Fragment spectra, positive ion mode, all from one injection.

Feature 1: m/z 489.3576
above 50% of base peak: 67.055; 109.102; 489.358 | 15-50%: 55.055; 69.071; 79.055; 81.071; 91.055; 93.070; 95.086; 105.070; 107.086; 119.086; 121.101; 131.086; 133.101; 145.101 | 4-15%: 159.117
Composition C30H49O5+; not identified further. Energy setting: 27.5.
Peak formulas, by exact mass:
- 489.358 C30H49O5+ precursor
- 159.117 C12H15+
- 145.101 C11H13+
- 133.101 C10H13+
- 131.086 C10H11+
- 121.101 C9H13+
- 119.086 C9H11+
- 109.102 C8H13+
- 107.086 C8H11+
- 105.070 C8H9+
- 95.086 C7H11+
- 93.070 C7H9+
- 91.055 C7H7+
- 81.071 C6H9+
- 79.055 C6H7+
- 69.071 C5H9+
- 67.055 C5H7+
- 55.055 C4H7+

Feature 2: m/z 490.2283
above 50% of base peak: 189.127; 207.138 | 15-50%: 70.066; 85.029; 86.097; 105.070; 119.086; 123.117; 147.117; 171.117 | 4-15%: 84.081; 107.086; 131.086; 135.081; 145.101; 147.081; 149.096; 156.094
Composition C22H36NO11+; not identified further. Energy setting: 27.5.
Peak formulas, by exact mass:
- 207.138 C13H19O2+
- 189.127 C13H17O+
- 171.117 C13H15+
- 156.094 C12H12+•
- 149.096 C10H13O+
- 147.117 C11H15+
- 147.081 C10H11O+
- 145.101 C11H13+
- 135.081 C9H11O+
- 131.086 C10H11+
- 123.117 C9H15+
- 119.086 C9H11+
- 107.086 C8H11+
- 105.070 C8H9+
- 85.029 C4H5O2+

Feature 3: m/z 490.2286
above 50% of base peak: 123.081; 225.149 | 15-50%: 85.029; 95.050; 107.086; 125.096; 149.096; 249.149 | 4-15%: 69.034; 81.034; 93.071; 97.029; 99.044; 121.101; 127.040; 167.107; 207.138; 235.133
Likely formula C22H32O11 ([M+NH4]+, ion C22H36NO11+). Energy setting: 27.5.
Peak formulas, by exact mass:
- 249.149 C15H21O3+
- 235.133 C14H19O3+
- 225.149 C13H21O3+
- 207.138 C13H19O2+
- 167.107 C10H15O2+
- 149.096 C10H13O+
- 127.040 C6H7O3+
- 125.096 C8H13O+
- 123.081 C8H11O+
- 121.101 C9H13+
- 107.086 C8H11+
- 99.044 C5H7O2+
- 97.029 C5H5O2+
- 95.050 C6H7O+
- 93.071 C7H9+
- 85.029 C4H5O2+
- 81.034 C5H5O+
- 69.034 C4H5O+

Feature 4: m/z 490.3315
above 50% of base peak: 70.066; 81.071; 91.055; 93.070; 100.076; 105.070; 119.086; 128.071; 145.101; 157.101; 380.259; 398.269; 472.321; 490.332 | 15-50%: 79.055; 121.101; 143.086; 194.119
Formula C32H43NO3 ([M+H]+), rings plus double bonds: 12. No structure assigned. Energy setting: 27.5.
Peak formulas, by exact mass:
- 490.332 C32H44NO3+ precursor
- 472.321 C32H42NO2+
- 398.269 C25H36NO3+
- 380.259 C25H34NO2+
- 194.119 C11H16NO2+
- 157.101 C12H13+
- 145.101 C11H13+
- 143.086 C11H11+
- 128.071 C6H10NO2+
- 121.101 C9H13+
- 119.086 C9H11+
- 105.070 C8H9+
- 100.076 C5H10NO+
- 93.070 C7H9+
- 91.055 C7H7+
- 81.071 C6H9+
- 79.055 C6H7+
- 70.066 C4H8N+

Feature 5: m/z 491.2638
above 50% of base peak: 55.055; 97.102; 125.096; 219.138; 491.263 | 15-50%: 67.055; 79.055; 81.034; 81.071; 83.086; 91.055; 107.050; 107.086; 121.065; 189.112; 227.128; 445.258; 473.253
Composition C27H39O8+; not identified further. Energy setting: 27.5.
Peak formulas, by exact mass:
- 491.263 C27H39O8+ precursor
- 473.253 C27H37O7+
- 445.258 C26H37O6+
- 227.128 C12H19O4+
- 219.138 C14H19O2+
- 189.112 C9H17O4+
- 125.096 C8H13O+
- 121.065 C8H9O+
- 107.086 C8H11+
- 107.050 C7H7O+
- 97.102 C7H13+
- 91.055 C7H7+
- 83.086 C6H11+
- 81.071 C6H9+
- 81.034 C5H5O+
- 79.055 C6H7+
- 67.055 C5H7+
- 55.055 C4H7+

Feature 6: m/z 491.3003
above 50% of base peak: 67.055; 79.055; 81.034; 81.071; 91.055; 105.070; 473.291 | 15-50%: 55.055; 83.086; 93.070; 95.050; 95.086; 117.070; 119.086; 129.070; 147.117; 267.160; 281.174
Composition C28H43O7+; not identified further. Energy setting: 27.5.
Peak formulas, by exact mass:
- 473.291 C28H41O6+
- 267.160 C15H23O4+
- 147.117 C11H15+
- 129.070 C10H9+
- 119.086 C9H11+
- 117.070 C9H9+
- 105.070 C8H9+
- 95.086 C7H11+
- 95.050 C6H7O+
- 93.070 C7H9+
- 91.055 C7H7+
- 83.086 C6H11+
- 81.071 C6H9+
- 81.034 C5H5O+
- 79.055 C6H7+
- 67.055 C5H7+
- 55.055 C4H7+

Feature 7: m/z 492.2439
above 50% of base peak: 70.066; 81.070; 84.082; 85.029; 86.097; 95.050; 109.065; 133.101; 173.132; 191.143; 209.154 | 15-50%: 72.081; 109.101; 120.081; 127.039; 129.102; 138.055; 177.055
Composition C22H38NO11+; not identified further. Energy setting: 27.5.
Peak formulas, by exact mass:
- 209.154 C13H21O2+
- 191.143 C13H19O+
- 177.055 C10H9O3+
- 173.132 C13H17+
- 133.101 C10H13+
- 127.039 C6H7O3+
- 109.101 C8H13+
- 109.065 C7H9O+
- 95.050 C6H7O+
- 85.029 C4H5O2+
- 81.070 C6H9+

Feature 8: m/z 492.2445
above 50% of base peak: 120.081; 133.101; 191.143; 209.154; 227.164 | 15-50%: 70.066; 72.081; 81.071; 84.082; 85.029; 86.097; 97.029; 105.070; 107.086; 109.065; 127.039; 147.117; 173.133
Composition C22H38NO11+; not identified further. Energy setting: 27.5.
Peak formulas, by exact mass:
- 227.164 C13H23O3+
- 209.154 C13H21O2+
- 191.143 C13H19O+
- 173.133 C13H17+
- 147.117 C11H15+
- 133.101 C10H13+
- 127.039 C6H7O3+
- 109.065 C7H9O+
- 107.086 C8H11+
- 105.070 C8H9+
- 97.029 C5H5O2+
- 85.029 C4H5O2+
- 81.071 C6H9+

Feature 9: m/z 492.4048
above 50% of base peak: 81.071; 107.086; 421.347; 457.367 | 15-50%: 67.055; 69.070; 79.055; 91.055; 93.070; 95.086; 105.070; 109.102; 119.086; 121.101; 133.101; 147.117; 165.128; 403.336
Likely formula C30H50O4 ([M+NH4]+, ion C30H54NO4+). Energy setting: 27.5.
Peak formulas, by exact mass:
- 457.367 C30H49O3+
- 421.347 C30H45O+
- 403.336 C30H43+
- 165.128 C11H17O+
- 147.117 C11H15+
- 133.101 C10H13+
- 121.101 C9H13+
- 119.086 C9H11+
- 109.102 C8H13+
- 107.086 C8H11+
- 105.070 C8H9+
- 95.086 C7H11+
- 93.070 C7H9+
- 91.055 C7H7+
- 81.071 C6H9+
- 79.055 C6H7+
- 69.070 C5H9+
- 67.055 C5H7+

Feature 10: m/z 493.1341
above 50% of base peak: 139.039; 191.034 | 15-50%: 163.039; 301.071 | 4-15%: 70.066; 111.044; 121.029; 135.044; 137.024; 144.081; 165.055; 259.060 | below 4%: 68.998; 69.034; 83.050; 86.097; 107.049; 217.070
Ion formula probably C23H25O12+. Energy setting: 27.5.
Peak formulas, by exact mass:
- 301.071 C16H13O6+
- 259.060 C14H11O5+
- 191.034 C10H7O4+
- 165.055 C9H9O3+
- 163.039 C9H7O3+
- 139.039 C7H7O3+
- 137.024 C7H5O3+
- 135.044 C8H7O2+
- 121.029 C7H5O2+
- 111.044 C6H7O2+

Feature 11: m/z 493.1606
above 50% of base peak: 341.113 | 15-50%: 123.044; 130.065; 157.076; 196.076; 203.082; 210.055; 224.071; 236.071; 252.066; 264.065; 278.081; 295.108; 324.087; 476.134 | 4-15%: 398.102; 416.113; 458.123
Likely formula C26H24N2O8 ([M+H]+, ion C26H25N2O8+). Energy setting: 27.5.
Peak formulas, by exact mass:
- 476.134 C26H22NO8+
- 458.123 C26H20NO7+
- 416.113 C24H18NO6+
- 398.102 C24H16NO5+
- 341.113 C18H17N2O5+
- 324.087 C18H14NO5+
- 295.108 C17H15N2O3+
- 278.081 C17H12NO3+
- 264.065 C16H10NO3+
- 252.066 C15H10NO3+
- 236.071 C15H10NO2+
- 224.071 C14H10NO2+
- 210.055 C13H8NO2+
- 203.082 C11H11N2O2+
- 196.076 C13H10NO+
- 157.076 C10H9N2+
- 130.065 C9H8N+
- 123.044 C7H7O2+

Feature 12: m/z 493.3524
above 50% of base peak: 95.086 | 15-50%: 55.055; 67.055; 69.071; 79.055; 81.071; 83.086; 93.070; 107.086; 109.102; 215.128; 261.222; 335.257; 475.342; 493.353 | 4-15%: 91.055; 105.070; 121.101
Composition C29H49O6+; not identified further. Energy setting: 27.5.
Peak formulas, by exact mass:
- 493.353 C29H49O6+ precursor
- 475.342 C29H47O5+
- 261.222 C18H29O+
- 215.128 C11H19O4+
- 121.101 C9H13+
- 109.102 C8H13+
- 107.086 C8H11+
- 105.070 C8H9+
- 95.086 C7H11+
- 93.070 C7H9+
- 91.055 C7H7+
- 83.086 C6H11+
- 81.071 C6H9+
- 79.055 C6H7+
- 69.071 C5H9+
- 67.055 C5H7+
- 55.055 C4H7+

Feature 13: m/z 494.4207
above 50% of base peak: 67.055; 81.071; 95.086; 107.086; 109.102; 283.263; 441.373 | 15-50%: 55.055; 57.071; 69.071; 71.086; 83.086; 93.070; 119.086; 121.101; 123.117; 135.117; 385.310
Likely formula C30H52O4 ([M+NH4]+, ion C30H56NO4+). Energy setting: 27.5.
Peak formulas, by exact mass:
- 441.373 C30H49O2+
- 283.263 C18H35O2+
- 135.117 C10H15+
- 123.117 C9H15+
- 121.101 C9H13+
- 119.086 C9H11+
- 109.102 C8H13+
- 107.086 C8H11+
- 95.086 C7H11+
- 93.070 C7H9+
- 83.086 C6H11+
- 81.071 C6H9+
- 71.086 C5H11+
- 69.071 C5H9+
- 67.055 C5H7+
- 57.071 C4H9+
- 55.055 C4H7+

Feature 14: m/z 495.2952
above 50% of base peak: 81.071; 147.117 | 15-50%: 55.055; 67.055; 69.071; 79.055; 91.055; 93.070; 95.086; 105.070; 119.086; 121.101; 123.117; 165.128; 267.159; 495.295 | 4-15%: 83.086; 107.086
Composition C27H43O8+; not identified further. Energy setting: 27.5.
Peak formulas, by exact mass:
- 495.295 C27H43O8+ precursor
- 267.159 C15H23O4+
- 165.128 C11H17O+
- 147.117 C11H15+
- 123.117 C9H15+
- 121.101 C9H13+
- 119.086 C9H11+
- 107.086 C8H11+
- 105.070 C8H9+
- 95.086 C7H11+
- 93.070 C7H9+
- 91.055 C7H7+
- 83.086 C6H11+
- 81.071 C6H9+
- 79.055 C6H7+
- 69.071 C5H9+
- 67.055 C5H7+
- 55.055 C4H7+

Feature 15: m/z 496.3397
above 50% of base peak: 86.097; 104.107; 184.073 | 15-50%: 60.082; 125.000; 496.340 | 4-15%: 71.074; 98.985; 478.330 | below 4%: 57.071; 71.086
Lipid: LPC 16:0 (C24H50NO7P, [M+H]+). Energy setting: 27.5.
Peak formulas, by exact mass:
- 496.340 C24H51NO7P+ precursor
- 478.330 C24H49NO6P+
- 184.073 C5H15NO4P+
- 125.000 C2H6O4P+
- 104.107 C5H14NO+
- 98.985 H4O4P+
- 86.097 C5H12N+
- 60.082 C3H10N+

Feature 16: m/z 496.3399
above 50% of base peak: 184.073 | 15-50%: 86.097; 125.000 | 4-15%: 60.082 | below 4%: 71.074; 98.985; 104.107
Lipid: LPC 16:0 (C24H50NO7P, [M+H]+). Branching and the place of the chain on the backbone are not determined. Energy setting: 27.5.
Peak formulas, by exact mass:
- 184.073 C5H15NO4P+
- 125.000 C2H6O4P+
- 86.097 C5H12N+
- 60.082 C3H10N+

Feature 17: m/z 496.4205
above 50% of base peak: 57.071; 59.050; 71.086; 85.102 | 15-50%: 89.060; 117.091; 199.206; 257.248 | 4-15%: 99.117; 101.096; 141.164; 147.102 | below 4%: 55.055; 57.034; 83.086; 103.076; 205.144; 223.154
Likely formula C26H54O7 ([M+NH4]+, ion C26H58NO7+). Energy setting: 27.5.
Peak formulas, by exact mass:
- 257.248 C16H33O2+
- 199.206 C13H27O+
- 147.102 C7H15O3+
- 141.164 C10H21+
- 117.091 C6H13O2+
- 101.096 C6H13O+
- 99.117 C7H15+
- 85.102 C6H13+
- 71.086 C5H11+
- 59.050 C3H7O+
- 57.071 C4H9+
Chance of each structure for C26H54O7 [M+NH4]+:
- CCCCCCCCCCOCC(C)OCC(C)OCC(C)OCC(C)OCCOCCO (in silico) 0.21
- other 0.79

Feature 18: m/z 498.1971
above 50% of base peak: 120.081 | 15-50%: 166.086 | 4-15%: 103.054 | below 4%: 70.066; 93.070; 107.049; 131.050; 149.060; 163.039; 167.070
Composition C23H32NO11+; not identified further. Energy setting: 27.5.
Peak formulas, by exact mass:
- 166.086 C9H12NO2+
- 120.081 C8H10N+
- 103.054 C8H7+

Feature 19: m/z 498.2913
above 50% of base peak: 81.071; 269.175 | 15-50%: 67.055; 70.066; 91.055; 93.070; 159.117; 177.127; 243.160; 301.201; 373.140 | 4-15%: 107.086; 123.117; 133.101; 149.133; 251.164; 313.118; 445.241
Likely formula C22H40O11 ([M+NH4]+, ion C22H44NO11+). Energy setting: 27.5.
Peak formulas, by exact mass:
- 301.201 C16H29O5+
- 269.175 C15H25O4+
- 251.164 C15H23O3+
- 243.160 C13H23O4+
- 177.127 C12H17O+
- 159.117 C12H15+
- 149.133 C11H17+
- 133.101 C10H13+
- 123.117 C9H15+
- 107.086 C8H11+
- 93.070 C7H9+
- 91.055 C7H7+
- 81.071 C6H9+
- 67.055 C5H7+

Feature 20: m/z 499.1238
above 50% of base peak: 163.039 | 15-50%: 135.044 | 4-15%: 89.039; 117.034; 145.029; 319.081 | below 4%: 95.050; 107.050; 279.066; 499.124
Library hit: Isochlorogenic acid A; C25H24O12; [M+H-H2O]+; O=C(C=Cc1ccc(O)c(O)c1)OC1CC(O)(C(=O)O)CC(OC(=O)C=Cc2ccc(O)c(O)c2)C1O. Could also be Cynarin (O=C(C=Cc1ccc(O)c(O)c1)OC1CC(OC(=O)C=Cc2ccc(O)c(O)c2)(C(=O)O)CC(O)C1O). Belongs to Organic oxygen compounds / Organooxygen compounds. Energy setting: 27.5.
Peak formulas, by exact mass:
- 499.124 C25H23O11+ precursor
- 319.081 C16H15O7+
- 163.039 C9H7O3+
- 145.029 C9H5O2+
- 135.044 C8H7O2+
- 117.034 C8H5O+
- 107.050 C7H7O+
- 95.050 C6H7O+
- 89.039 C7H5+

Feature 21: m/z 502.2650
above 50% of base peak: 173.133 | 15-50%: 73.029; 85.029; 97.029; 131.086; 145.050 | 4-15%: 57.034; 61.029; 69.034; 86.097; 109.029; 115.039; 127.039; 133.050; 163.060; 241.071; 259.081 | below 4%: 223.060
Likely formula C24H36O10 ([M+NH4]+, ion C24H40NO10+). Energy setting: 27.5.
Peak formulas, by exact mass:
- 259.081 C11H15O7+
- 241.071 C11H13O6+
- 173.133 C13H17+
- 163.060 C6H11O5+
- 145.050 C6H9O4+
- 133.050 C5H9O4+
- 131.086 C10H11+
- 127.039 C6H7O3+
- 115.039 C5H7O3+
- 109.029 C6H5O2+
- 97.029 C5H5O2+
- 85.029 C4H5O2+
- 73.029 C3H5O2+
- 69.034 C4H5O+
- 61.029 C2H5O2+
- 57.034 C3H5O+

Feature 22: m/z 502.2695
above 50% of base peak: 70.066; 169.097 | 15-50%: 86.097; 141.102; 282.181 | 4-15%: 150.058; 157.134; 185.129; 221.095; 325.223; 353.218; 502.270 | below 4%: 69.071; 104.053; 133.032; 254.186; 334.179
Likely formula C22H39N5O6S ([M+H]+, ion C22H40N5O6S+). Likely class: Polypeptides. Energy setting: 27.5.
Peak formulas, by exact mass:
- 502.270 C22H40N5O6S+ precursor
- 353.218 C17H29N4O4+
- 325.223 C16H29N4O3+
- 282.181 C14H24N3O3+
- 221.095 C8H17N2O3S+
- 185.129 C9H17N2O2+
- 169.097 C8H13N2O2+
- 157.134 C8H17N2O+
- 150.058 C5H12NO2S+
- 141.102 C7H13N2O+
- 86.097 C5H12N+
- 70.066 C4H8N+
Chance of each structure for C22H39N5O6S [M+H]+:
- CSCCC(NC(=O)C(C)NC(=O)C(CC(C)C)NC(=O)C(C)NC(=O)C1CCCN1)C(=O)O (in silico) 0.15
- other 0.85

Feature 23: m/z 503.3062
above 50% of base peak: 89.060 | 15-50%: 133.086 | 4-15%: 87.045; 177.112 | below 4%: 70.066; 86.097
Putatively undecaethylene glycol (C22H46O12, [M+H]+): OCCOCCOCCOCCOCCOCCOCCOCCOCCOCCOCCO No standard was run, so an isomer is possible. Belongs to Organic oxygen compounds / Organooxygen compounds. Energy setting: 27.5.
Peak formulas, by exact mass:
- 177.112 C8H17O4+ from *CCOCCOCCOCCO
- 133.086 C6H13O3+ from *CCOCCOCCO
- 89.060 C4H9O2+ from *CCOCCO
- 87.045 C4H7O2+

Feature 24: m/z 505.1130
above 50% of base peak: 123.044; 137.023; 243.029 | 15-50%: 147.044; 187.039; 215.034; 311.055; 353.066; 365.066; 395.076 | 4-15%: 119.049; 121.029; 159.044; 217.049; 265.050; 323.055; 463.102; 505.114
Composition C27H21O10+; not identified further. Energy setting: 27.5.
Peak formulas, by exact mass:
- 505.114 C27H21O10+ precursor
- 463.102 C25H19O9+
- 395.076 C21H15O8+
- 365.066 C20H13O7+
- 353.066 C19H13O7+
- 323.055 C18H11O6+
- 311.055 C17H11O6+
- 265.050 C16H9O4+
- 243.029 C13H7O5+
- 217.049 C12H9O4+
- 215.034 C12H7O4+
- 187.039 C11H7O3+
- 159.044 C10H7O2+
- 147.044 C9H7O2+
- 137.023 C7H5O3+
- 123.044 C7H7O2+
- 121.029 C7H5O2+
- 119.049 C8H7O+

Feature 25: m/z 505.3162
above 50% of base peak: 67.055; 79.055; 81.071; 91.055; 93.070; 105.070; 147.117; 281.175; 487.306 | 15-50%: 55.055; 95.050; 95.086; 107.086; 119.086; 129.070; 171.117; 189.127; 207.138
Composition C29H45O7+; not identified further. Energy setting: 27.5.
Peak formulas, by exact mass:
- 487.306 C29H43O6+
- 281.175 C16H25O4+
- 207.138 C13H19O2+
- 189.127 C13H17O+
- 171.117 C13H15+
- 147.117 C11H15+
- 129.070 C10H9+
- 119.086 C9H11+
- 107.086 C8H11+
- 105.070 C8H9+
- 95.086 C7H11+
- 95.050 C6H7O+
- 93.070 C7H9+
- 91.055 C7H7+
- 81.071 C6H9+
- 79.055 C6H7+
- 67.055 C5H7+
- 55.055 C4H7+

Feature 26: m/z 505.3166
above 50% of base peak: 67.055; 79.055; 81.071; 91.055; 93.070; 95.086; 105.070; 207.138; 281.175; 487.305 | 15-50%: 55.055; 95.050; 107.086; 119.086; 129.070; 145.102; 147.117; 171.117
Composition C29H45O7+; not identified further. Energy setting: 27.5.
Peak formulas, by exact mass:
- 487.305 C29H43O6+
- 281.175 C16H25O4+
- 207.138 C13H19O2+
- 171.117 C13H15+
- 147.117 C11H15+
- 145.102 C11H13+
- 129.070 C10H9+
- 119.086 C9H11+
- 107.086 C8H11+
- 105.070 C8H9+
- 95.086 C7H11+
- 95.050 C6H7O+
- 93.070 C7H9+
- 91.055 C7H7+
- 81.071 C6H9+
- 79.055 C6H7+
- 67.055 C5H7+
- 55.055 C4H7+

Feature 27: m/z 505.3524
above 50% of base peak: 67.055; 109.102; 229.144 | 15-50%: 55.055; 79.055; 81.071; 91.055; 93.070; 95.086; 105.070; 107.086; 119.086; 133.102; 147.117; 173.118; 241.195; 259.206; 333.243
Composition C30H49O6+; not identified further. Energy setting: 27.5.
Peak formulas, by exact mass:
- 333.243 C21H33O3+
- 259.206 C18H27O+
- 241.195 C18H25+
- 229.144 C12H21O4+
- 173.118 C9H17O3+
- 147.117 C11H15+
- 133.102 C10H13+
- 119.086 C9H11+
- 109.102 C8H13+
- 107.086 C8H11+
- 105.070 C8H9+
- 95.086 C7H11+
- 93.070 C7H9+
- 91.055 C7H7+
- 81.071 C6H9+
- 79.055 C6H7+
- 67.055 C5H7+
- 55.055 C4H7+

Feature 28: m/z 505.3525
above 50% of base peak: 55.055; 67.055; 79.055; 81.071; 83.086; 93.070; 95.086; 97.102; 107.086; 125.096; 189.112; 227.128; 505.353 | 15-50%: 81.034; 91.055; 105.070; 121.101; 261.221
Composition C30H49O6+; not identified further. Energy setting: 27.5.
Peak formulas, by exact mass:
- 505.353 C30H49O6+ precursor
- 261.221 C18H29O+
- 227.128 C12H19O4+
- 189.112 C9H17O4+
- 125.096 C8H13O+
- 121.101 C9H13+
- 107.086 C8H11+
- 105.070 C8H9+
- 97.102 C7H13+
- 95.086 C7H11+
- 93.070 C7H9+
- 91.055 C7H7+
- 83.086 C6H11+
- 81.071 C6H9+
- 81.034 C5H5O+
- 79.055 C6H7+
- 67.055 C5H7+
- 55.055 C4H7+

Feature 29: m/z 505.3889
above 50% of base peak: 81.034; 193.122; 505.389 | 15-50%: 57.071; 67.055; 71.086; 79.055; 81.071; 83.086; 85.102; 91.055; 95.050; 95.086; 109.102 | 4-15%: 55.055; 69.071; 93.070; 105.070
Composition C31H53O5+; not identified further. Energy setting: 27.5.
Peak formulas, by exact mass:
- 505.389 C31H53O5+ precursor
- 193.122 C12H17O2+
- 109.102 C8H13+
- 105.070 C8H9+
- 95.086 C7H11+
- 95.050 C6H7O+
- 93.070 C7H9+
- 91.055 C7H7+
- 85.102 C6H13+
- 83.086 C6H11+
- 81.071 C6H9+
- 81.034 C5H5O+
- 79.055 C6H7+
- 71.086 C5H11+
- 69.071 C5H9+
- 67.055 C5H7+
- 57.071 C4H9+
- 55.055 C4H7+

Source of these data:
Study organism: Tamarindus indica
Acquired on: Q Exactive
Study: Reference metabolome of Tamarindus indica, several tissues, redundant spectra removed
